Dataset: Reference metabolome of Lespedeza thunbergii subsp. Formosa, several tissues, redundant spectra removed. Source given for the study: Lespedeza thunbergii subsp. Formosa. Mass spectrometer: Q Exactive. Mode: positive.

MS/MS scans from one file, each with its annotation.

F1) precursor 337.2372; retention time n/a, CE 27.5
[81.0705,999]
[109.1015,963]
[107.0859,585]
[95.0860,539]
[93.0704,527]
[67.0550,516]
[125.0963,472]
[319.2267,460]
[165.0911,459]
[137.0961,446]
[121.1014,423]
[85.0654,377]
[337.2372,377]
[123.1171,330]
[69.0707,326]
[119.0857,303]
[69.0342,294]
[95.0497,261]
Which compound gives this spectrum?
Composition C20H33O4+; not identified further.
Assigned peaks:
  67.0550 = C5H7+
  69.0342 = C4H5O+
  69.0707 = C5H9+
  81.0705 = C6H9+
  85.0654 = C5H9O+
  93.0704 = C7H9+
  95.0497 = C6H7O+
  95.0860 = C7H11+
  107.0859 = C8H11+
  109.1015 = C8H13+
  119.0857 = C9H11+
  121.1014 = C9H13+
  123.1171 = C9H15+
  125.0963 = C8H13O+
  137.0961 = C9H13O+
  165.0911 = C10H13O2+ loss of C10H20O2
  319.2267 = C20H31O3+ loss of H2O
  337.2372 = C20H33O4+ precursor

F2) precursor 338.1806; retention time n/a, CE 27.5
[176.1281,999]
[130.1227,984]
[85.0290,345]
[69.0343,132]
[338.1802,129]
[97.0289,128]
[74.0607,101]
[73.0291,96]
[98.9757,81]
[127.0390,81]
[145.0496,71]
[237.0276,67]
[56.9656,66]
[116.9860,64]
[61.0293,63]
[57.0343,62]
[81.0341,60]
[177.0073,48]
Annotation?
Likely formula C14H27NO8 ([M+H]+, ion C14H28NO8+).
Assigned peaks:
  57.0343 = C3H5O+
  61.0293 = C2H5O2+
  69.0343 = C4H5O+
  73.0291 = C3H5O2+
  74.0607 = C3H8NO+
  81.0341 = C5H5O+
  85.0290 = C4H5O2+
  97.0289 = C5H5O2+
  127.0390 = C6H7O3+
  130.1227 = C7H16NO+
  145.0496 = C6H9O4+ loss of C8H19NO4
  176.1281 = C8H18NO3+ loss of C6H10O5
  338.1802 = C14H28NO8+ precursor

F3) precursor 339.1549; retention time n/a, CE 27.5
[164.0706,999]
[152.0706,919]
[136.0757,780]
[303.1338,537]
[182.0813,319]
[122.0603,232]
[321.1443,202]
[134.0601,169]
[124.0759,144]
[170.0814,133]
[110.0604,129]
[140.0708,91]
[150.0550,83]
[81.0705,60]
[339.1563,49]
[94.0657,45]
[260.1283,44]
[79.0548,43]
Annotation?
Composition C16H23N2O6+; not identified further.
Assigned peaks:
  79.0548 = C6H7+
  81.0705 = C6H9+
  94.0657 = C6H8N+
  110.0604 = C6H8NO+
  122.0603 = C7H8NO+
  124.0759 = C7H10NO+
  134.0601 = C8H8NO+
  136.0757 = C8H10NO+
  140.0708 = C7H10NO2+ loss of C9H13NO4
  150.0550 = C8H8NO2+ loss of C8H15NO4
  152.0706 = C8H10NO2+ loss of C8H13NO4
  164.0706 = C9H10NO2+ loss of C7H13NO4
  170.0814 = C8H12NO3+ loss of C8H11NO3
  182.0813 = C9H12NO3+ loss of C7H11NO3
  260.1283 = C15H18NO3+ loss of CH5NO3
  303.1338 = C16H19N2O4+ loss of 2 H2O
  321.1443 = C16H21N2O5+ loss of H2O
  339.1563 = C16H23N2O6+ precursor

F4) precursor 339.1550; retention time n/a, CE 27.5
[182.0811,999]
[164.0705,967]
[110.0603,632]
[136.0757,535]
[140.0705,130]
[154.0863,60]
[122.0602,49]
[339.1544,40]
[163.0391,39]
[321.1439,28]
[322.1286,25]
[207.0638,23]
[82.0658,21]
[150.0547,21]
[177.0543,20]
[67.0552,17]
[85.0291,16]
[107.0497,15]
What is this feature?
Composition C16H23N2O6+; not identified further.
Assigned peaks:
  110.0603 = C6H8NO+
  122.0602 = C7H8NO+
  136.0757 = C8H10NO+
  140.0705 = C7H10NO2+ loss of C9H13NO4
  154.0863 = C8H12NO2+ loss of C8H11NO4
  164.0705 = C9H10NO2+ loss of C7H13NO4
  182.0811 = C9H12NO3+ loss of C7H11NO3
  339.1544 = C16H23N2O6+ precursor

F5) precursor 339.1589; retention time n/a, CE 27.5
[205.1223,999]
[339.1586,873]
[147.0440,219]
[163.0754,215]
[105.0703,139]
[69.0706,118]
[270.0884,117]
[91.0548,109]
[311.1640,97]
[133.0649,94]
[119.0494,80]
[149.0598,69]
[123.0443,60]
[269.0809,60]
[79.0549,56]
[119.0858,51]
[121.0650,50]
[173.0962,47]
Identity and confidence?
Composition C21H23O4+; not identified further.
Assigned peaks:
  69.0706 = C5H9+
  79.0549 = C6H7+
  91.0548 = C7H7+
  105.0703 = C8H9+
  119.0494 = C8H7O+
  119.0858 = C9H11+
  121.0650 = C8H9O+
  123.0443 = C7H7O2+
  133.0649 = C9H9O+
  147.0440 = C9H7O2+ loss of C12H16O2
  149.0598 = C9H9O2+ loss of C12H14O2
  163.0754 = C10H11O2+ loss of C11H12O2
  173.0962 = C12H13O+ loss of C9H10O3
  205.1223 = C13H17O2+ loss of C8H6O2
  269.0809 = C16H13O4+ loss of C5H10
  270.0884 = C16H14O4+•
  311.1640 = C20H23O3+ loss of CO
  339.1586 = C21H23O4+ precursor

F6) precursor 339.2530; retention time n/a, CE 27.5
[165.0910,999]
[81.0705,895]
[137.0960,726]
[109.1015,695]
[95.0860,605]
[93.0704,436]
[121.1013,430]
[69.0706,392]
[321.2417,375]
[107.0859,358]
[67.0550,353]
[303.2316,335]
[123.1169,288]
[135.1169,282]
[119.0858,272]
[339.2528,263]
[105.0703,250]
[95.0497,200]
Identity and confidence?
Likely formula C20H34O4 ([M+H]+, ion C20H35O4+).
Assigned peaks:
  67.0550 = C5H7+
  69.0706 = C5H9+
  81.0705 = C6H9+
  93.0704 = C7H9+
  95.0497 = C6H7O+
  95.0860 = C7H11+
  105.0703 = C8H9+
  107.0859 = C8H11+
  109.1015 = C8H13+
  119.0858 = C9H11+
  121.1013 = C9H13+
  123.1169 = C9H15+
  135.1169 = C10H15+
  137.0960 = C9H13O+
  165.0910 = C10H13O2+ loss of C10H22O2
  303.2316 = C20H31O2+ loss of 2 H2O
  321.2417 = C20H33O3+ loss of H2O
  339.2528 = C20H35O4+ precursor

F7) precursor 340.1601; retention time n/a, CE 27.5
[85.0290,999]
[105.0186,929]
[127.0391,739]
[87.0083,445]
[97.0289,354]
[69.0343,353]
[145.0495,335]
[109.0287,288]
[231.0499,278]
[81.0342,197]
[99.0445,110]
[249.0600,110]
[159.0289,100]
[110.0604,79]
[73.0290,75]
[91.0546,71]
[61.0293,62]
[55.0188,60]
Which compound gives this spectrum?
Likely formula C13H22O9 ([M+NH4]+, ion C13H26NO9+).
Chance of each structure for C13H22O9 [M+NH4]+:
  CCCCOC1OC(COC(=O)CC(=O)O)C(O)C(O)C1O (in silico) 0.11
  CC(C)COC1OC(COC(=O)CC(=O)O)C(O)C(O)C1O (in silico) 0.03
  other 0.86
Assigned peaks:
  55.0188 = C3H3O+
  61.0293 = C2H5O2+
  69.0343 = C4H5O+
  73.0290 = C3H5O2+
  81.0342 = C5H5O+
  85.0290 = C4H5O2+
  87.0083 = C3H3O3+
  91.0546 = C7H7+
  97.0289 = C5H5O2+
  99.0445 = C5H7O2+
  105.0186 = C3H5O4+
  109.0287 = C6H5O2+
  127.0391 = C6H7O3+
  145.0495 = C6H9O4+ loss of C7H17NO5
  159.0289 = C6H7O5+ loss of C7H19NO4

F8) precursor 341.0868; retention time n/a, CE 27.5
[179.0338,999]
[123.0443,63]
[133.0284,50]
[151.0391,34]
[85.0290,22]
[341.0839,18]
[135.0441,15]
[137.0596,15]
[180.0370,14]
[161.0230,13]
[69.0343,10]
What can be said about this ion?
Level 2: Esculin | C15H16O9 | [M+H]+ | O=c1ccc2cc(OC3OC(CO)C(O)C(O)C3O)c(O)cc2o1 The spectrum does not separate it from Cichoriin (O=c1ccc2cc(O)c(OC3OC(CO)C(O)C(O)C3O)cc2o1).
Assigned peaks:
  85.0290 = C4H5O2+
  123.0443 = C7H7O2+
  133.0284 = C8H5O2+
  135.0441 = C8H7O2+
  151.0391 = C8H7O3+ loss of C7H10O6
  179.0338 = C9H7O4+ loss of C6H10O5
  341.0839 = C15H17O9+ precursor
